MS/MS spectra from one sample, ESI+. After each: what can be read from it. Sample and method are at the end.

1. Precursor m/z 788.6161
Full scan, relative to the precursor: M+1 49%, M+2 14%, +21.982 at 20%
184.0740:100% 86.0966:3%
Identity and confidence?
Likely formula C44H86NO8P ([M+H]+, ion C44H87NO8P+). Likely class: Glycerophospholipids. Confidence 0.99. It comes off at 12.9 min. Energy setting: 27.5.
Peak formulas, by exact mass: 184.0740 = C5H15NO4P+

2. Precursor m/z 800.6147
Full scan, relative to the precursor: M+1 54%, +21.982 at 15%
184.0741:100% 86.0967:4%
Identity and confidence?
The ion is C45H87NO8P+. Likely class: Glycerophospholipids. Confidence 1.00. It comes off at 12.9 min. Energy setting: 27.5.
Peak formulas, by exact mass: 86.0967 = C5H12N+ | 184.0741 = C5H15NO4P+

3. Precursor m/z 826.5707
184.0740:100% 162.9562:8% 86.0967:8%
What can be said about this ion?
[M+K]+ of PC 36:1, C44H86NO8P. This ion alone may not settle the call. Confidence 0.90. It comes off at 12.9 min. Energy setting: 27.5.
Peak formulas, by exact mass: 86.0967 = C5H12N+ | 162.9562 = C2H5KO4P+

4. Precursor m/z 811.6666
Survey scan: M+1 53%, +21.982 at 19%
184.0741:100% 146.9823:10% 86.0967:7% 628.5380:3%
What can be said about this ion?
[M+H]+ of SM 42:3;O2, C47H91N2O6P. Confidence 0.99. It comes off at 12.9 min. Energy setting: 27.5.
Peak formulas, by exact mass: 86.0967 = C5H12N+ | 184.0741 = C5H15NO4P+

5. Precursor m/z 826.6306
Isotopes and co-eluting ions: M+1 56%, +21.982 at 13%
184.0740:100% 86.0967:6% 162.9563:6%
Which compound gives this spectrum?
The ion is C47H89NO8P+. Likely class: Glycerophospholipids. Confidence 0.91. It comes off at 12.9 min. Energy setting: 27.5.
Peak formulas, by exact mass: 86.0967 = C5H12N+ | 184.0740 = C5H15NO4P+

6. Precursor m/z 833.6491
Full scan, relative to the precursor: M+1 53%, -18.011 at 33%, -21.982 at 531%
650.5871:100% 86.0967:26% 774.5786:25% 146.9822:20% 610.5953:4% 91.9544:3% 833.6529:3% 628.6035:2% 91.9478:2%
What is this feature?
Likely formula C47H91N2O6P ([M+Na]+, ion C47H91N2NaO6P+). Likely class: Sphingolipids. Confidence 0.99. It comes off at 12.9 min. Energy setting: 27.5.
Peak formulas, by exact mass: 86.0967 = C5H12N+ | 146.9822 = C2H5NaO4P+ | 774.5786 = C44H82NNaO6P+ loss of C3H9N | 833.6529 = C47H91N2NaO6P+ (precursor)

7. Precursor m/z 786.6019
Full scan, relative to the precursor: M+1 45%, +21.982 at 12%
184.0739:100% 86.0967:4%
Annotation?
Level 3: PC 36:2 | C44H84NO8P | [M+H]+. Sum composition; the individual chains are not resolved. It comes off at 12.9 min. Energy setting: 27.5.
Peak formulas, by exact mass: 86.0967 = C5H12N+ | 184.0739 = C5H15NO4P+

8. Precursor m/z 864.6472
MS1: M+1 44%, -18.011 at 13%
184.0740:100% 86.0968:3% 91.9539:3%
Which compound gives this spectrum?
phosphatidylcholine; PC 42:5; C50H90NO8P; [M+H]+. It comes off at 13.0 min. Energy setting: 27.5.
Peak formulas, by exact mass: 184.0740 = C5H15NO4P+

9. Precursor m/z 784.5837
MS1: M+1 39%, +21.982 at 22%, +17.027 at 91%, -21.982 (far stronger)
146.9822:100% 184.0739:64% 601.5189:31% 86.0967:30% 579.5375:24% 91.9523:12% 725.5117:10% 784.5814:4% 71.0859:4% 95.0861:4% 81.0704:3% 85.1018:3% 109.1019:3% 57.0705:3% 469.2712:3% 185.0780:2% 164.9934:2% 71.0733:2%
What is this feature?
Tentative: PC 34:0 (C42H84NO8P, [M+Na]+). Only the total of carbons and double bonds is known. Class: phosphatidylcholine. It comes off at 13.0 min. Energy setting: 27.5.
Peak formulas, by exact mass: 71.0859 = C5H11+ | 81.0704 = C6H9+ | 85.1018 = C6H13+ | 86.0967 = C5H12N+ | 95.0861 = C7H11+ | 109.1019 = C8H13+ | 146.9822 = C2H5NaO4P+ | 725.5117 = C39H75NaO8P+ loss of C3H9N | 784.5814 = C42H84NNaO8P+ (precursor)

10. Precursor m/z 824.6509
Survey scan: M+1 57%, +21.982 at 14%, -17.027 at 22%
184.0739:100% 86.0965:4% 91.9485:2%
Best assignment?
Lipid: PC O-40:4 (C48H90NO7P, [M+H]+). It comes off at 13.0 min. Energy setting: 27.5.
Peak formulas, by exact mass: 86.0965 = C5H12N+ | 184.0739 = C5H15NO4P+

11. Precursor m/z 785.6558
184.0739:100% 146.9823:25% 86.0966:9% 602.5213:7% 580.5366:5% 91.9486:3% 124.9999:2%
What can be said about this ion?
[M+H]+ of SM 40:2;O2, C45H89N2O6P. Confidence 0.93. It comes off at 13.1 min. Energy setting: 27.5.
Peak formulas, by exact mass: 86.0966 = C5H12N+ | 184.0739 = C5H15NO4P+

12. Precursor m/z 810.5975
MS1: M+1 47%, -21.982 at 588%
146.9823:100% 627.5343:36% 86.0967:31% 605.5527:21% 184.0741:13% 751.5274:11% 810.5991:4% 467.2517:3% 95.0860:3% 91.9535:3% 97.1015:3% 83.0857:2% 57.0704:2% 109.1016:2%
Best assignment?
[M+Na]+ of PC 36:1, C44H86NO8P. This ion alone may not settle the call. Confidence 0.91. It comes off at 13.1 min. Energy setting: 27.5.
Peak formulas, by exact mass: 86.0967 = C5H12N+ | 146.9823 = C2H5NaO4P+ | 751.5274 = C41H77NaO8P+ loss of C3H9N | 810.5991 = C44H86NNaO8P+ (precursor)

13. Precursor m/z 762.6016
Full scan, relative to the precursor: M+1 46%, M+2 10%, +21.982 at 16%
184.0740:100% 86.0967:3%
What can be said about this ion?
[M+H]+ of PC 34:0, C42H84NO8P. Confidence 0.93. It comes off at 13.1 min. Energy setting: 27.5.
Peak formulas, by exact mass: 184.0740 = C5H15NO4P+

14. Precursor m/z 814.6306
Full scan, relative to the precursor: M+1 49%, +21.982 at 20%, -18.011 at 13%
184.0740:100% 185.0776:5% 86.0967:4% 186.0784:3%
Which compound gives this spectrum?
phosphatidylcholine; PC 38:2; C46H88NO8P; [M+H]+. Sum composition; the individual chains are not resolved. It comes off at 13.1 min. Energy setting: 27.5.
Peak formulas, by exact mass: 184.0740 = C5H15NO4P+

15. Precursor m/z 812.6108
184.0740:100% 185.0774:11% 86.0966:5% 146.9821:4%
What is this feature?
[M+H]+ of PC 38:3, C46H86NO8P. Confidence 0.95. It comes off at 13.1 min. Energy setting: 27.5.
Peak formulas, by exact mass: 86.0966 = C5H12N+ | 184.0740 = C5H15NO4P+

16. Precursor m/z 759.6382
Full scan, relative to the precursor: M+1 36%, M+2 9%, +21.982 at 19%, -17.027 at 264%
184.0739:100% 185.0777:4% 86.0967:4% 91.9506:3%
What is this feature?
SM 38:1;O2, C43H87N2O6P, [M+H]+; sphingomyelin by its class-specific fragments. Only the total of carbons and double bonds is known. It comes off at 13.2 min. Energy setting: 27.5.
Peak formulas, by exact mass: 184.0739 = C5H15NO4P+

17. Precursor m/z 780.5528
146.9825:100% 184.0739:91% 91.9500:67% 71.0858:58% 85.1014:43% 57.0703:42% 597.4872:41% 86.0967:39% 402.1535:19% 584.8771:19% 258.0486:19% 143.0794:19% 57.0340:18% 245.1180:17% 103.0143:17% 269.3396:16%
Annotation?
The ion is C42H80NNaO8P+. Likely class: Glycerophospholipids. This ion alone may not settle the call. Confidence 0.98. It comes off at 13.2 min. Energy setting: 27.5.
Peak formulas, by exact mass: 57.0340 = C3H5O+ | 57.0703 = C4H9+ | 71.0858 = C5H11+ | 85.1014 = C6H13+ | 86.0967 = C5H12N+ | 146.9825 = C2H5NaO4P+ | 245.1180 = C15H17O3+

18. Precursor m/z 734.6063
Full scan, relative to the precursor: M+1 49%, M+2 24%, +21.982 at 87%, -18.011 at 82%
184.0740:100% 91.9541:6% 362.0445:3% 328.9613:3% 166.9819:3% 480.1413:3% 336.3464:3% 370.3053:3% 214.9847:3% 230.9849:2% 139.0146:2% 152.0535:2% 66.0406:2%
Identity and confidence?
Level 3: PC O-33:0 | C41H84NO7P | [M+H]+. Sum composition; the individual chains are not resolved. It comes off at 13.2 min. Energy setting: 27.5.
Peak formulas, by exact mass: 184.0740 = C5H15NO4P+

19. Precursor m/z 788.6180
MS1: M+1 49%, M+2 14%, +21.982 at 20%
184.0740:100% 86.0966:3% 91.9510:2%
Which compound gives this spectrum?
Likely formula C44H86NO8P ([M+H]+, ion C44H87NO8P+). Likely class: Glycerophospholipids. Confidence 0.99. It comes off at 13.2 min. Energy setting: 27.5.
Peak formulas, by exact mass: 184.0740 = C5H15NO4P+

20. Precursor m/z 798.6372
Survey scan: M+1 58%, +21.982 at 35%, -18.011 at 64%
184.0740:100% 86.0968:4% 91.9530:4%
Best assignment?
Level 3: PC O-38:3 | C46H88NO7P | [M+H]+. Sum composition; the individual chains are not resolved. It comes off at 13.3 min. Energy setting: 27.5.
Peak formulas, by exact mass: 86.0968 = C5H12N+ | 184.0740 = C5H15NO4P+

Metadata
Organism or sample type: Mus musculus
MS platform: Thermo Q Exactive Orbitrap
Medium: control diet
Material: blood plasma
Treatment: vehicle
Sample: sample source: Plasma; chromatography: Reversed phase; Thermo Acclaim C30 (150 x 2.1mm,3um); diet: ctrl
Title: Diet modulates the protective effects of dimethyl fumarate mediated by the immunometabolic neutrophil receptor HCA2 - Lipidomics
